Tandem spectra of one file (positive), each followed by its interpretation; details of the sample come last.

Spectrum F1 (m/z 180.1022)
DOMINANT: 180.102 [C10H14NO2+ precursor]
MINOR: 120.081 [C8H10N+ (C2H4O2 lost)] 138.092 [C8H12NO+ (C2H2O lost)]
TRACE: 108.081 [C7H10N+ (C3H4O2 lost)] 110.097 [C7H12N+ (C3H2O2 lost)] 121.089 [C8H11N+•] 136.112 [C9H14N+ (CO2 lost)] 150.092 [C9H12NO+ (CH2O lost)] 152.053 162.091 [C10H12NO+ (H2O lost)]
Call: The ion is C10H14NO2+. Retention time: 3.1 min.

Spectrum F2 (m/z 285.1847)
DOMINANT: 285.186 [C19H25O2+ precursor]
MAJOR: 239.180 [C18H23+ (CH2O2 lost)]
MINOR: 81.070 [C6H9+] 95.086 [C7H11+] 107.086 [C8H11+] 183.117 [C14H15+] 197.132 [C15H17+ (C4H8O2 lost)] 225.091 253.085 267.176 [C19H23O+ (H2O lost)]
Call: The ion is C19H25O2+. Retention time: 3.3 min.

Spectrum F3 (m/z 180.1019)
DOMINANT: 180.102 [C10H14NO2+ precursor]
MINOR: 120.081 [C8H10N+ (C2H4O2 lost)] 138.092 [C8H12NO+ (C2H2O lost)]
TRACE: 110.097 [C7H12N+ (C3H2O2 lost)] 121.089 [C8H11N+•] 134.097 [C9H12N+ (CH2O2 lost)] 136.112 [C9H14N+ (CO2 lost)] 152.053 152.107 [C9H14NO+ (CO lost)] 162.091 [C10H12NO+ (H2O lost)]
Call: The ion is C10H14NO2+. Retention time: 3.6 min.

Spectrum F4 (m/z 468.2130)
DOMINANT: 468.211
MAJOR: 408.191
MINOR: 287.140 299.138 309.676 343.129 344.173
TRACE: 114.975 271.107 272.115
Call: Unassigned. Retention time: 3.9 min.

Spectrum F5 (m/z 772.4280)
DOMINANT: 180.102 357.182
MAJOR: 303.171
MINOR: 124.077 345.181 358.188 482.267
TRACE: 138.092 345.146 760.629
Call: No confident match or formula. Retention time: 4.3 min.

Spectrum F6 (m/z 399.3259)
DOMINANT: 381.316 [C27H41O+ (H2O lost)]
MAJOR: 399.327 [C27H43O2+ precursor]
MINOR: 81.071 [C6H9+] 95.086 [C7H11+] 109.102 [C8H13+] 145.101 [C11H13+] 147.117 [C11H15+] 159.117 [C12H15+] 213.165 [C16H21+] 363.306 [C27H39+ (2 H2O lost)]
Call: The ion is C27H43O2+. Class: Steroids and steroid derivatives. Retention time: 4.3 min.

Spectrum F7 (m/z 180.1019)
DOMINANT: 180.102 [C10H14NO2+ precursor]
MINOR: 120.081 [C8H10N+ (C2H4O2 lost)] 138.092 [C8H12NO+ (C2H2O lost)]
TRACE: 107.073 110.097 [C7H12N+ (C3H2O2 lost)] 121.089 [C8H11N+•] 134.097 [C9H12N+ (CH2O2 lost)] 135.104 136.112 [C9H14N+ (CO2 lost)] 162.092 [C10H12NO+ (H2O lost)]
Call: The ion is C10H14NO2+. Retention time: 4.3 min.

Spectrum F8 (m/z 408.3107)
DOMINANT: 309.258 [C23H33+ (CH9NO4 lost)] 355.264 [C24H35O2+ (2 H2O + NH3 lost)] 373.274 [C24H37O3+ (H2O + NH3 lost)]
MAJOR: 145.102 [C11H13+]
MINOR: 149.133 [C11H17+] 215.179 [C16H23+] 337.253 [C24H33O+ (H9NO3 lost)] 391.285 [C24H39O4+ (NH3 lost)]
TRACE: 201.164 [C15H21+] 319.243
Call: Tentative: 12-Ketolithocholic acid (C24H38O4, [M+NH4]+), C12CCC3C(CC(=O)C4(C)C(C(C)CCC(=O)O)CCC34)C1(C)CCC(O)C2, or a close isomer. (Steroids and steroid derivatives). Retention time: 4.6 min.

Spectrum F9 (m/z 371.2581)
DOMINANT: 147.117 [C11H15+] 325.253 [C23H33O+ (CH2O2 lost)]
MAJOR: 371.258 [C24H35O3+ precursor]
MINOR: 145.101 [C11H13+] 165.128 [C11H17O+] 199.148 [C15H19+] 307.242 [C23H31+ (CH2O2 + H2O lost)] 353.248 [C24H33O2+ (H2O lost)]
TRACE: 161.133 [C12H17+] 335.237 [C24H31O+ (2 H2O lost)]
Call: The ion is C24H35O3+. Class: Steroids and steroid derivatives. May be an in-source fragment. Retention time: 4.7 min.

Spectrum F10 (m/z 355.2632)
DOMINANT: 309.258 [C23H33+ (CH2O2 lost)] 355.264 [C24H35O2+ precursor]
MAJOR: 145.101 [C11H13+]
MINOR: 149.133 [C11H17+] 337.253 [C24H33O+ (H2O lost)]
TRACE: 107.086 [C8H11+] 147.117 [C11H15+] 159.117 [C12H15+] 199.148 [C15H19+] 213.164 [C16H21+]
Call: The ion is C24H35O2+. Class: Steroids and steroid derivatives. May be an in-source fragment. Retention time: 4.7 min.

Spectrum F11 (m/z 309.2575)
DOMINANT: 309.258 [C23H33+ precursor]
MAJOR: 145.101 [C11H13+]
MINOR: 107.086 [C8H11+] 149.133 [C11H17+] 201.164 [C15H21+]
TRACE: 121.101 [C9H13+] 187.149 [C14H19+] 199.148 [C15H19+] 213.164 [C16H21+ (C7H12 lost)] 215.180 [C16H23+ (C7H10 lost)]
Call: Best ion formula, uncertain: C23H33+. Retention time: 4.8 min.

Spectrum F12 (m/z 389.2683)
DOMINANT: 325.253 [C23H33O+ (CH2O2 + H2O lost)]
MAJOR: 147.117 [C11H15+] 371.260 [C24H35O3+ (H2O lost)]
MINOR: 145.102 [C11H13+] 161.133 [C12H17+] 213.164 335.238 [C24H31O+ (3 H2O lost)] 353.247 389.271 [C24H37O4+ precursor]
TRACE: 307.242
Call: The ion is C24H37O4+. Class: Steroids and steroid derivatives. Retention time: 4.8 min.

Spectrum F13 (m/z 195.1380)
DOMINANT: 135.117 [C10H15+ (C2H4O2 lost)]
MAJOR: 81.071 [C6H9+] 177.128 [C12H17O+ (H2O lost)]
MINOR: 93.071 [C7H9+] 95.086 [C7H11+] 107.086 [C8H11+ (C4H8O2 lost)] 133.101 [C10H13+ (C2H6O2 lost)] 149.133 [C11H17+ (CH2O2 lost)] 159.117 [C12H15+ (2 H2O lost)] 195.138 [C12H19O2+ precursor]
Call: The ion is C12H19O2+. Retention time: 4.9 min.

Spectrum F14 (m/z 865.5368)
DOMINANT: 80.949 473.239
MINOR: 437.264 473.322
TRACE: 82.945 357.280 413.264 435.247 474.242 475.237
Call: No confident match or formula. Retention time: 4.9 min.

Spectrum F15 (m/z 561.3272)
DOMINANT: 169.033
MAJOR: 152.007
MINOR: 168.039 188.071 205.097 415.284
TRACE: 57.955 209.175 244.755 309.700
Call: Not annotated. Retention time: 5.0 min.

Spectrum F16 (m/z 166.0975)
DOMINANT: 124.087 [C6H10N3+ (C2H2O lost)]
MAJOR: 166.098 [C8H12N3O+ precursor]
MINOR: 115.965 142.967
TRACE: 84.045 [C4H6NO+ (C4H6N2 lost)] 116.972 125.071 [C6H9N2O+ (C2H3N lost)] 133.975 148.087 149.071
Call: C8H12N3O+; most likely C8H11N3O as [M+H]+. No structure assigned. Retention time: 5.0 min.

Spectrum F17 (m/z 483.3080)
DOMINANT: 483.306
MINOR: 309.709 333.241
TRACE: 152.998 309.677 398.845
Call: Unassigned. Retention time: 5.0 min.

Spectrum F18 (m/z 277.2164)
DOMINANT: 277.217 [C18H29O2+ precursor]
MAJOR: 79.055 [C6H7+] 81.071 [C6H9+] 93.071 [C7H9+] 107.086 [C8H11+] 121.102 [C9H13+] 135.117 [C10H15+] 149.133 [C11H17+]
MINOR: 67.055 [C5H7+] 95.086 [C7H11+]
Call: The ion is C18H29O2+. Retention time: 5.1 min.

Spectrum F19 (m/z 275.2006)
DOMINANT: 275.201 [C18H27O2+ precursor]
MAJOR: 149.096 [C10H13O+]
MINOR: 79.055 [C6H7+] 93.070 [C7H9+] 105.070 [C8H9+] 107.086 [C8H11+] 119.086 [C9H11+] 133.102 [C10H13+] 147.117 [C11H15+] 257.191 [C18H25O+ (H2O lost)]
Call: The ion is C18H27O2+. Class: Fatty Acyls. Retention time: 5.2 min.

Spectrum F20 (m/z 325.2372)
DOMINANT: 307.227 [C19H31O3+ (H2O lost)]
MAJOR: 279.232 [C18H31O2+ (CH2O2 lost)]
MINOR: 57.071 [C4H9+] 125.096 [C8H13O+] 325.237 [C19H33O4+ precursor]
TRACE: 93.070 [C7H9+] 95.086 [C7H11+] 109.102 [C8H13+] 111.081 [C7H11O+] 289.216 [C19H29O2+ (2 H2O lost)]
Call: C19H33O4+; most likely C19H32O4 as [M+H]+. No structure assigned. Retention time: 5.3 min.

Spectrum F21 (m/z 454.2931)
DOMINANT: 313.275 [C19H37O3+]
MINOR: 62.061 [C2H8NO+] 71.086 [C5H11+] 85.102 [C6H13+] 282.281 [C18H36NO+] 413.267 [C19H42O7P+ (C2H3N lost)]
TRACE: 57.071 [C4H9+] 95.086 [C7H11+] 110.058 155.011 [C3H8O5P+]
Call: Level 3: LPE 16:0 | C21H44NO7P | [M+H]+. Retention time: 5.3 min.

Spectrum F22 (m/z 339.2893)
DOMINANT: 339.291 [C21H39O3+ precursor]
MAJOR: 69.071 [C5H9+] 81.070 [C6H9+] 83.086 [C6H11+] 95.086 [C7H11+] 321.241
MINOR: 57.071 [C4H9+] 97.102 [C7H13+] 109.102 [C8H13+] 121.102 [C9H13+]
Call: The ion is C21H39O3+. Class: Glycerolipids. Retention time: 5.5 min.

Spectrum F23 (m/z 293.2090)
DOMINANT: 293.210 [C16H30NaO3+ precursor]
MINOR: 67.055 [C5H7+] 81.071 [C6H9+] 95.086 [C7H11+] 109.101 [C8H13+]
TRACE: 93.070 [C7H9+] 107.086 [C8H11+] 123.118 [C9H15+] 135.117 [C10H15+] 137.133 [C10H17+]
Call: The ion is C16H30NaO3+. This ion alone may not settle the call. Retention time: 5.5 min.

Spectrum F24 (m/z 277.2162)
DOMINANT: 277.216 [C18H29O2+ precursor]
MAJOR: 67.055 [C5H7+] 81.071 [C6H9+] 93.071 [C7H9+] 107.086 [C8H11+] 151.112 [C10H15O+]
MINOR: 69.071 [C5H9+] 79.055 [C6H7+] 95.050 [C6H7O+] 95.086 [C7H11+]
Call: The ion is C18H29O2+. Retention time: 5.5 min.

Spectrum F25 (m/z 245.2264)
DOMINANT: 135.117 [C10H15+] 245.227 [C18H29+ precursor]
MAJOR: 81.070 [C6H9+] 95.086 [C7H11+] 121.102 [C9H13+] 149.133 [C11H17+ (C7H12 lost)] 189.164 [C14H21+ (C4H8 lost)] 227.180
MINOR: 109.102 [C8H13+] 163.148 [C12H19+ (C6H10 lost)]
Call: The ion is C18H29+. May be an in-source fragment. Retention time: 5.7 min.

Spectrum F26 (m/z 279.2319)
DOMINANT: 81.071 [C6H9+] 95.086 [C7H11+] 279.232 [C18H31O2+ precursor]
MAJOR: 57.071 [C4H9+] 67.055 [C5H7+] 69.071 [C5H9+] 71.086 [C5H11+] 109.102 [C8H13+] 121.102 [C9H13+] 141.128 [C9H17O+]
Call: The ion is C18H31O2+. Class: Fatty Acyls. Retention time: 5.8 min.

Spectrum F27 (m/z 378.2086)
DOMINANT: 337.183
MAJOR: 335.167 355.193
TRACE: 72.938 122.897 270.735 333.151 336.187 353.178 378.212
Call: No confident match or formula. Retention time: 5.8 min.

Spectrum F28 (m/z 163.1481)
DOMINANT: 163.148 [C12H19+ precursor]
MAJOR: 81.071 [C6H9+ (C6H10 lost)] 93.070 [C7H9+ (C5H10 lost)] 107.086 [C8H11+ (C4H8 lost)] 121.102 [C9H13+ (C3H6 lost)]
MINOR: 79.055 [C6H7+ (C6H12 lost)] 95.086 [C7H11+ (C5H8 lost)] 112.967 113.964 135.117 [C10H15+ (C2H4 lost)]
Call: The ion is C12H19+. Retention time: 5.9 min.

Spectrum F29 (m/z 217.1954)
DOMINANT: 217.195 [C16H25+ precursor]
MAJOR: 161.133 [C12H17+ (C4H8 lost)]
MINOR: 95.086 [C7H11+] 107.086 [C8H11+] 109.102 [C8H13+] 119.086 [C9H11+ (C7H14 lost)] 121.102 [C9H13+ (C7H12 lost)] 123.117 [C9H15+ (C7H10 lost)] 133.102 [C10H13+ (C6H12 lost)] 147.117 [C11H15+ (C5H10 lost)]
Call: The ion is C16H25+. Retention time: 6.0 min.

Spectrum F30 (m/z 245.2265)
DOMINANT: 245.227 [C18H29+ precursor]
MAJOR: 119.086 [C9H11+] 133.101 [C10H13+]
MINOR: 91.055 [C7H7+] 95.086 [C7H11+] 105.070 [C8H9+] 121.101 [C9H13+] 147.117 [C11H15+ (C7H14 lost)] 161.133 [C12H17+ (C6H12 lost)] 175.149 [C13H19+ (C5H10 lost)]
Call: The ion is C18H29+. Retention time: 6.0 min.

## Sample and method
Source: Homo sapiens
Instrument: Q Exactive
Treatment: anti-inflammatory diet
Method: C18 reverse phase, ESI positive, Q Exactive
Extract: methanol-water (1:1)
Time: visit T1
Clinical group: rheumatoid arthritis
Material: feces
Dataset: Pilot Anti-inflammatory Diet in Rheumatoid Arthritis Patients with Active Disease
